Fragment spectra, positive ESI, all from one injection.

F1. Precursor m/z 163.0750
105.0323 59 C7H5O+ (C3H6O lost)
127.0772 11
139.9804 12
163.0749 100 precursor
Call: Composition C10H11O2+; not identified further. Estimated probability 1.00. Retention 128 s.
Ranked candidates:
Benzoylacetone, CC(=O)CC(=O)c1ccccc1 as [M+H]+: 21%
Allyl benzoate, C=CCOC(=O)c1ccccc1 as [M+H]+: 20%
3-hydroxypropyl benzoate, O=C(OCCCO)c1ccccc1 as [M+H-H2O]+: 5%
none of these: 54%

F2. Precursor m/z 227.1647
99.0415 8
99.0813 6 C6H11O+ (C7H12O2 lost)
105.0375 5
109.1020 38 C8H13+ (C5H10O3 lost)
113.0607 4 C6H9O2+ (C7H14O lost)
115.0798 4
122.0358 5
123.0791 14 C8H11O+ (C5H12O2 lost)
125.0977 8 C8H13O+ (C5H10O2 lost)
127.1129 80 C8H15O+ (C5H8O2 lost)
128.1186 9
147.0249 5
149.1240 6
149.1367 7
151.1122 20 C10H15O+ (C3H8O2 lost)
153.0869 5
166.0984 4
167.1422 14 C11H19O+ (C2H4O2 lost)
168.1207 5
173.1314 11 C13H17+ (3 H2O lost)
181.1617 4
191.0929 7
191.1043 7
191.1379 7
209.1172 15
209.1539 60 C13H21O2+ (H2O lost)
210.1637 6
227.1668 100 precursor
Call: Composition C13H23O3+; not identified further. Estimated probability 1.00. Retention 177 s.

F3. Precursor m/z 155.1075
81.0368 3
83.0857 5 C6H11+ (C3H4O2 lost)
93.0417 2
93.0693 4
94.0666 3
95.0431 2
95.0837 4
107.0743 4
109.1019 100 C8H13+ (CH2O2 lost)
110.0894 5
110.1081 13
111.0856 3
113.0561 3
117.0731 3
119.0670 3
119.0846 12 C9H11+ (2 H2O lost)
127.1117 2
137.0947 7 C9H13O+ (H2O lost)
138.1011 2
146.9831 2
155.1047 10
Call: Ion C9H15O2+, likely [M+H]+ of C9H14O2; structure open. Estimated probability 0.95. Retention 201 s.
Ranked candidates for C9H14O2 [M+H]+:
2-nonen-4-olide, CCCCCC1C=CC(=O)O1: 43%
2-butan-2-yl-2,3-dihydropyran-6-one, CCC(C)C1CC=CC(=O)O1: 5%
2-butyl-3-methyl-2H-furan-5-one, CCCCC1OC(=O)C=C1C: 3%
none of these: 49%

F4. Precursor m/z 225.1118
91.0580 6
92.0599 3
93.0713 8 C7H9+ (C5H8O4 lost)
95.0533 3
97.0183 2
99.0086 7 C4H3O3+ (C8H14O lost)
99.0841 2
105.0704 2 C8H9+ (C4H8O4 lost)
107.0453 2
107.0887 3
109.0326 5
109.1020 3 C8H13+ (C4H4O4 lost)
115.0279 2
119.0790 3
121.0659 3 C8H9O+ (C4H8O3 lost)
133.1012 14 C10H13+ (C2H4O4 lost)
134.1052 2
151.1090 6
161.0945 10 C11H13O+ (CH2O2 + H2O lost)
177.0987 2
179.1064 29 C11H15O2+ (CH2O2 lost)
180.1102 2
189.0924 16 C12H13O2+ (2 H2O lost)
190.1166 3
197.1150 10
207.1014 17 C12H15O3+ (H2O lost)
207.1367 2
225.1125 100 precursor
Call: Composition C12H17O4+; not identified further. Estimated probability 0.99. Retention 210 s.

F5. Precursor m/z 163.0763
91.0467 1
105.0145 6
105.0351 34 C7H5O+ (C3H6O lost)
106.0397 4
107.0097 1
119.0114 1
135.0953 1
152.9753 1
163.0761 100 precursor
Call: Composition C10H11O2+; not identified further. Possibly formed in the source. Estimated probability 0.92. Retention 236 s.

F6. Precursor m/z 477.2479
105.0352 5 C7H5O+
163.0754 100 C10H11O2+
164.0801 11
165.0797 2
239.0594 1
239.1268 43 C13H19O4+
240.1311 7
245.1188 1
261.1116 3
264.1288 1
306.2034 1
421.2081 1
457.2213 1
475.2963 2
477.2458 3 precursor
Call: Composition C26H37O8+; not identified further. Estimated probability 0.99. Retention 243 s.
Ranked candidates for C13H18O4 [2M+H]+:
1-(2-hydroxypropoxy)propan-2-yl benzoate, CC(O)COCC(C)OC(=O)c1ccccc1: 30%
3-(3-hydroxypropoxy)propyl benzoate, O=C(OCCCOCCCO)c1ccccc1: 12%
1-(1-hydroxypropan-2-yloxy)propan-2-yl benzoate, CC(CO)OCC(C)OC(=O)c1ccccc1: 8%
2-(2-hydroxypropoxy)propyl benzoate, CC(O)COC(C)COC(=O)c1ccccc1: 7%
none of these: 43%

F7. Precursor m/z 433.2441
85.0183 3
95.0408 3
96.0909 3
97.1010 3
125.0998 11
171.0986 4
179.1082 3
189.1064 11
212.0798 3
227.0896 10 C11H15O5+
227.1263 41 C12H19O4+
228.1221 6
233.0794 7 C13H13O4+
235.1347 7 C14H19O3+ (C7H18O6 lost)
245.1381 100 C12H21O5+ (C9H16O4 lost)
246.1411 19
251.1077 3
260.1376 3
295.1564 6
397.2280 12
398.2426 3
413.2281 3
415.2348 31 C21H35O8+ (H2O lost)
416.2117 4
416.2425 11
417.2736 3
431.2032 4
431.2461 4
Call: Best ion formula, uncertain: C21H37O9+. Retention 257 s.

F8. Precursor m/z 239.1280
84.0453 3
91.0546 3
105.0080 5
105.0349 32 C7H5O+ (C6H14O3 lost)
116.0811 1
117.0919 9 C6H13O2+ (C7H6O2 lost)
121.1039 3
128.1178 3
133.1106 3
151.0797 2
151.1119 1
163.0752 100 C10H11O2+ (C3H8O2 lost)
164.0825 10
164.8313 1
171.1400 3
173.0367 2
175.0274 2
181.0887 3
199.2061 3
203.0679 2
205.1208 2
221.1177 1
222.1590 3
223.1420 2
233.0739 2
235.0602 2
239.1251 18 precursor
Call: Ion C13H19O4+, likely [M+H]+ of C13H18O4; structure open. Estimated probability 0.96. Retention 258 s.
Ranked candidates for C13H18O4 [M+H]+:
1-(2-hydroxypropoxy)propan-2-yl benzoate, CC(O)COCC(C)OC(=O)c1ccccc1: 30%
3-(3-hydroxypropoxy)propyl benzoate, O=C(OCCCOCCCO)c1ccccc1: 12%
2-(2-hydroxypropoxy)propyl benzoate, CC(O)COC(C)COC(=O)c1ccccc1: 6%
1-(1-hydroxypropan-2-yloxy)propan-2-yl benzoate, CC(CO)OCC(C)OC(=O)c1ccccc1: 6%
2-(1-hydroxypropan-2-yloxy)propyl benzoate, CC(CO)OC(C)COC(=O)c1ccccc1: 3%
none of these: 43%

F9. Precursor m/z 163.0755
105.0335 40 C7H5O+ (C3H6O lost)
139.9848 7
163.0746 100 precursor
Call: Composition C10H11O2+; not identified further. Possibly formed in the source. Estimated probability 1.00. Retention 273 s.

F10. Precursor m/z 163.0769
105.0331 35 C7H5O+ (C3H6O lost)
106.0426 6
107.0715 8
163.0744 100 precursor
Call: Composition C10H11O2+; not identified further. Estimated probability 1.00. Retention 282 s.
Ranked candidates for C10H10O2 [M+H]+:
Benzoylacetone, CC(=O)CC(=O)c1ccccc1: 50%
Allyl benzoate, C=CCOC(=O)c1ccccc1: 14%
none of these: 36%

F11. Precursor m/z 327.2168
93.0716 6
109.1040 9
121.0997 10
125.0942 5
135.1141 7
149.0976 4
157.1070 4
163.1163 4
173.1292 5
189.1229 4
193.1205 6
227.1846 5
237.1691 5
245.1909 9 C17H25O+ (CH6O4 lost)
255.1710 19
263.2028 33 C17H27O2+ (CH2O2 + H2O lost)
264.2036 4
273.1860 49 C18H25O2+ (3 H2O lost)
274.1908 9
275.1924 5
291.1089 5
291.1438 9
291.1958 100 C18H27O3+ (2 H2O lost)
292.2013 13
293.2171 6
309.2058 63 C18H29O4+ (H2O lost)
310.2117 14
311.2181 4
Call: Level 3: related to the [M+H]+ ion of 13,14-dihydro-15-keto Prostaglandin E1, CCCCCC(=O)CCC1C(O)CC(=O)C1CCCCCCC(=O)O, with -C2H4 (-28.0313 Da). Ion C18H31O5+, neutral C18H30O5. Treat the relationship as a lead only. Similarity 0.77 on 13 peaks. Retention 286 s.

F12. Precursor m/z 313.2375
93.0725 7
95.0839 15 C7H11+
99.0802 10 C6H11O+
105.0331 16 C7H5O+
107.0863 10 C8H11+
109.1003 8 C8H13+
121.1041 9
137.0909 9
139.1006 8
148.0860 8
149.0607 100 C9H9O2+ (C9H24O2 lost)
151.1158 8
157.0880 7
163.1115 17 C11H15O+ (C7H18O3 lost)
165.1299 23
167.1028 8
175.1014 8
179.1386 7
183.1380 19 C11H19O2+ (C7H14O2 lost)
185.1183 10 C10H17O3+ (C8H16O lost)
259.2080 18 C18H27O+ (3 H2O lost)
277.2186 43 C18H29O2+ (2 H2O lost)
278.2151 9
279.2354 15
293.2055 7
294.2171 7
295.2247 46 C18H31O3+ (H2O lost)
296.2299 9
Call: Best ion formula, uncertain: C18H33O4+. Estimated probability 0.87. Retention 308 s.

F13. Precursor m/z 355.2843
83.0867 3 C6H11+
93.0707 4 C7H9+
95.0852 11 C7H11+
97.1039 6
107.0866 5 C8H11+
109.1032 9
121.1017 5 C9H13+
123.1170 13 C9H15+
133.1017 4 C10H13+
135.1167 5 C10H15+
137.1327 8 C10H17+
141.1296 5
149.1318 7 C11H17+
161.1350 7
163.1510 5
165.1667 4
175.1534 4
179.1794 11 C13H23+ (C8H16O4 lost)
245.2263 74 C18H29+ (C3H10O4 lost)
246.2268 10
263.2383 100 C18H31O+ (C3H8O3 lost)
264.2404 25
265.2513 8 C18H33O+ (C3H6O3 lost)
281.2512 4
337.2045 3
337.2751 39 C21H37O3+ (H2O lost)
338.2713 6
355.2843 12 precursor
Call: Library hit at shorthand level: MG 18:2 | C21H38O4 | [M+H]+. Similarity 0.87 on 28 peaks. Retention 346 s.

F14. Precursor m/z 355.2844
81.0706 6 C6H9+
95.0847 10 C7H11+
97.1039 5
109.1015 11 C8H13+
121.0965 4
123.1193 8
127.1104 4
133.1020 6 C10H13+
135.1177 6 C10H15+
141.1311 4
147.1186 5 C11H15+
149.1306 3
151.1485 4 C11H19+
155.1405 6
161.1318 9 C12H17+ (C9H22O4 lost)
163.1467 5 C12H19+ (C9H20O4 lost)
165.1661 3
175.1491 4 C13H19+ (C8H20O4 lost)
179.1827 11
245.2266 73 C18H29+ (C3H10O4 lost)
246.2303 12
263.2365 100 C18H31O+ (C3H8O3 lost)
264.2427 16
265.2509 8 C18H33O+ (C3H6O3 lost)
337.2733 19 C21H37O3+ (H2O lost)
353.2304 5
353.2556 3
355.2874 11 precursor
Call: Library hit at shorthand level: MG 18:2 | C21H38O4 | [M+H]+. Retention 351 s.

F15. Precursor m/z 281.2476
95.0876 21
97.1039 40
105.0709 12 C8H9+ (C10H24O2 lost)
107.0875 14
109.1005 19 C8H13+ (C10H20O2 lost)
111.0777 14
111.1159 39 C8H15+ (C10H18O2 lost)
119.0859 13 C9H11+ (C9H22O2 lost)
123.1172 15 C9H15+ (C9H18O2 lost)
125.1332 21 C9H17+ (C9H16O2 lost)
133.1001 16 C10H13+ (C8H20O2 lost)
149.1384 22
151.1144 17
163.1469 13 C12H19+ (C6H14O2 lost)
165.1226 23
169.1233 14 C10H17O2+ (C8H16 lost)
175.1522 17
179.1426 15 C12H19O+ (C6H14O lost)
183.1395 11 C11H19O2+ (C7H14 lost)
189.1647 27
193.1620 16
199.1715 18 C12H23O2+ (C6H10 lost)
207.1798 18
221.2255 18 C16H29+ (C2H4O2 lost)
245.2284 80 C18H29+ (2 H2O lost)
246.2095 11
263.2393 100 C18H31O+ (H2O lost)
264.2419 13
Call: Composition C18H33O2+; not identified further. Estimated probability 0.99. Retention 365 s.

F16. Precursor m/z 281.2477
83.0835 6
95.0859 20 C7H11+ (C11H22O2 lost)
97.1030 31 C7H13+ (C11H20O2 lost)
107.0856 6 C8H11+ (C10H22O2 lost)
111.0890 8
111.1169 28 C8H15+ (C10H18O2 lost)
125.1332 13 C9H17+ (C9H16O2 lost)
149.1243 7
153.1633 6 C11H21+ (C7H12O2 lost)
163.1473 6 C12H19+ (C6H14O2 lost)
165.1303 10
165.1635 7 C12H21+ (C6H12O2 lost)
169.1257 8
171.1399 7 C10H19O2+ (C8H14 lost)
179.1429 16 C12H19O+ (C6H14O lost)
181.1558 6
189.1659 11
193.1613 12
197.1584 6
207.1752 8 C14H23O+ (C4H10O lost)
211.1733 13
221.2269 7 C16H29+ (C2H4O2 lost)
225.1822 9
245.2252 56 C18H29+ (2 H2O lost)
246.2327 8
263.2379 100 C18H31O+ (H2O lost)
264.2431 24
281.2506 23 precursor
Call: Ion C18H33O2+, likely [M+H]+ of C18H32O2; structure open. Estimated probability 0.94. Retention 368 s.

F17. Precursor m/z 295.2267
93.0718 2
95.0493 2
95.0882 2
105.0719 1
107.0861 2
109.1024 2
121.1002 2
123.1133 2
125.0989 2
149.1344 3
151.1118 4 C10H15O+ (C8H16O2 lost)
161.1333 5 C12H17+ (C6H14O3 lost)
163.1480 1
165.1237 1
177.1268 1
179.1439 1
185.1323 1
189.1159 4
221.1555 2
231.2110 2
241.1941 5 C18H25+ (3 H2O lost)
249.2186 3
259.2043 3
277.2148 100 C18H29O2+ (H2O lost)
278.2190 19
279.2313 6
293.2173 2
295.2277 15 precursor
Call: Ion C18H31O3+, likely [M+H]+ of C18H30O3; structure open. Estimated probability 0.95. Retention 373 s.

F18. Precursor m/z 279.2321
81.0701 11 C6H9+ (C12H22O2 lost)
83.0856 7 C6H11+ (C12H20O2 lost)
93.0701 16 C7H9+ (C11H22O2 lost)
95.0854 30 C7H11+ (C11H20O2 lost)
97.0996 13 C7H13+ (C11H18O2 lost)
107.0883 12
109.1025 12 C8H13+ (C10H18O2 lost)
121.0990 19
123.1150 4
135.1169 22 C10H15+ (C8H16O2 lost)
137.1361 15
139.0821 5
149.1326 11 C11H17+ (C7H14O2 lost)
151.1516 10
153.0958 7
153.1241 4
161.1387 5
167.1063 5 C10H15O2+ (C8H16 lost)
167.1454 15
173.1346 7
177.1343 6
233.2276 96 C17H29+ (CH2O2 lost)
234.2284 16
243.2127 22 C18H27+ (2 H2O lost)
251.2379 6 C17H31O+ (CO lost)
261.2218 56 C18H29O+ (H2O lost)
262.2220 8
279.2318 100 precursor
Call: Composition C18H31O2+; not identified further. Estimated probability 1.00. Retention 389 s.

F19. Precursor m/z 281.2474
95.0865 32 C7H11+ (C11H22O2 lost)
97.1015 59 C7H13+ (C11H20O2 lost)
109.1031 23
111.0812 13 C7H11O+ (C11H22O lost)
111.1180 31 C8H15+ (C10H18O2 lost)
123.1182 12 C9H15+ (C9H18O2 lost)
125.1316 24 C9H17+ (C9H16O2 lost)
133.1021 13 C10H13+ (C8H20O2 lost)
141.1267 18 C9H17O+ (C9H16O lost)
151.1118 14 C10H15O+ (C8H18O lost)
155.1445 17 C10H19O+ (C8H14O lost)
163.1497 11 C12H19+ (C6H14O2 lost)
165.1296 23
175.1483 11
179.1431 14 C12H19O+ (C6H14O lost)
189.1622 11
193.1585 21 C13H21O+ (C5H12O lost)
197.1575 10
199.1704 11 C12H23O2+ (C6H10 lost)
207.1752 10 C14H23O+ (C4H10O lost)
221.2278 11 C16H29+ (C2H4O2 lost)
225.1893 10
245.2277 70 C18H29+ (2 H2O lost)
246.2291 16
253.2524 11 C17H33O+ (CO lost)
263.2353 100 C18H31O+ (H2O lost)
264.2380 16
281.2482 94 precursor
Call: Composition C18H33O2+; not identified further. Likely class: Fatty Acyls. Estimated probability 1.00. Retention 401 s.

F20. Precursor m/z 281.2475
83.0864 16 C6H11+ (C12H22O2 lost)
95.0859 37 C7H11+ (C11H22O2 lost)
97.1010 49 C7H13+ (C11H20O2 lost)
109.1031 12
111.1177 45 C8H15+ (C10H18O2 lost)
119.0846 9 C9H11+ (C9H22O2 lost)
121.1012 9 C9H13+ (C9H20O2 lost)
123.1174 13 C9H15+ (C9H18O2 lost)
125.1331 20 C9H17+ (C9H16O2 lost)
139.1103 9 C9H15O+ (C9H18O lost)
139.1483 12 C10H19+ (C8H14O2 lost)
147.1177 10 C11H15+ (C7H18O2 lost)
155.1435 12 C10H19O+ (C8H14O lost)
161.1348 12
165.1274 14 C11H17O+ (C7H16O lost)
171.1387 9 C10H19O2+ (C8H14 lost)
175.1479 12
179.1447 21 C12H19O+ (C6H14O lost)
183.1366 9 C11H19O2+ (C7H14 lost)
185.1527 13 C11H21O2+ (C7H12 lost)
211.1683 11 C13H23O2+ (C5H10 lost)
221.2279 13 C16H29+ (C2H4O2 lost)
245.2245 59 C18H29+ (2 H2O lost)
246.2212 12
253.2510 15 C17H33O+ (CO lost)
263.2375 100 C18H31O+ (H2O lost)
264.2421 17
281.2469 71 precursor
Call: Ion C18H33O2+, likely [M+H]+ of C18H32O2; structure open. Estimated probability 0.94. Retention 403 s.

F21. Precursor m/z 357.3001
93.0723 2
95.0860 6 C7H11+
97.0648 4
97.1015 3
107.0860 5 C8H11+
109.1038 4
111.1157 4 C8H15+
118.0865 21
121.1011 4 C9H13+
123.1189 3
135.1183 8 C10H15+
137.1339 5 C10H17+
149.1242 3
151.1456 2
163.1488 4 C12H19+ (C9H22O4 lost)
247.2425 37 C18H31+ (C3H10O4 lost)
248.2480 6
265.2513 100 C18H33O+ (C3H8O3 lost)
266.2559 20
267.2385 3
283.2638 18 C18H35O2+ (C3H6O2 lost)
284.2738 5
310.3092 3
338.3002 3
339.2892 57 C21H39O3+ (H2O lost)
340.2917 18
355.2873 10
357.2958 25
Call: Ion C21H41O4+, likely [M+H]+ of C21H40O4; structure open. Likely class: Glycerolipids. Estimated probability 0.96. Retention 441 s.

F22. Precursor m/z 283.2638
83.0850 16 C6H11+
85.0992 17
97.1036 25
99.1206 14
111.0816 20 C7H11O+ (C11H24O lost)
111.1193 13
121.1031 15
135.1181 13 C10H15+ (C8H20O2 lost)
139.1116 24 C9H15O+ (C9H20O lost)
143.1104 14
149.1363 13
163.1448 15
167.1423 17 C11H19O+ (C7H16O lost)
171.1391 17 C10H19O2+ (C8H16 lost)
177.1635 16
181.1621 16
183.2115 13 C13H27+ (C5H8O2 lost)
185.1560 16
195.1756 15 C13H23O+ (C5H12O lost)
209.1905 22 C14H25O+ (C4H10O lost)
213.1851 13 C13H25O2+ (C5H10 lost)
227.1950 13
247.2449 71 C18H31+ (2 H2O lost)
248.2475 26
264.2483 16
265.2536 100 C18H33O+ (H2O lost)
266.2526 19
283.2628 42 precursor
Call: Composition C18H35O2+; not identified further. Estimated probability 1.00. Retention 470 s.

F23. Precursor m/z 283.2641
97.0987 13
99.1161 10 C7H15+ (C11H20O2 lost)
107.0853 14 C8H11+ (C10H24O2 lost)
109.1040 9
111.1195 8
121.1028 23 C9H13+ (C9H22O2 lost)
125.1324 15 C9H17+ (C9H18O2 lost)
135.1205 11
139.1105 20 C9H15O+ (C9H20O lost)
149.1344 14
151.1546 9
153.1225 9
163.1406 9
167.1448 30 C11H19O+ (C7H16O lost)
177.1674 14
181.1609 8
192.1853 12
195.1641 13
199.1724 11
205.1662 9
209.1702 12
223.1826 14
227.1957 9
247.2436 48 C18H31+ (2 H2O lost)
265.1953 12
265.2549 100 C18H33O+ (H2O lost)
266.2561 8
283.2619 22 precursor
Call: Composition C18H35O2+; not identified further. Estimated probability 0.91. Retention 472 s.

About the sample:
Sample origin: Homo sapiens
Instrument: maXis
Study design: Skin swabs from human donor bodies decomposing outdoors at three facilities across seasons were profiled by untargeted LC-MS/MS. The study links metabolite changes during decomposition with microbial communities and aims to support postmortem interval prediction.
Run details: clinical group: deceased; method: reverse phase C18, positive ESI, maXis II; material: skin swab; extract: 80% methanol; treatment: decomposition of donor body outdoors
Title: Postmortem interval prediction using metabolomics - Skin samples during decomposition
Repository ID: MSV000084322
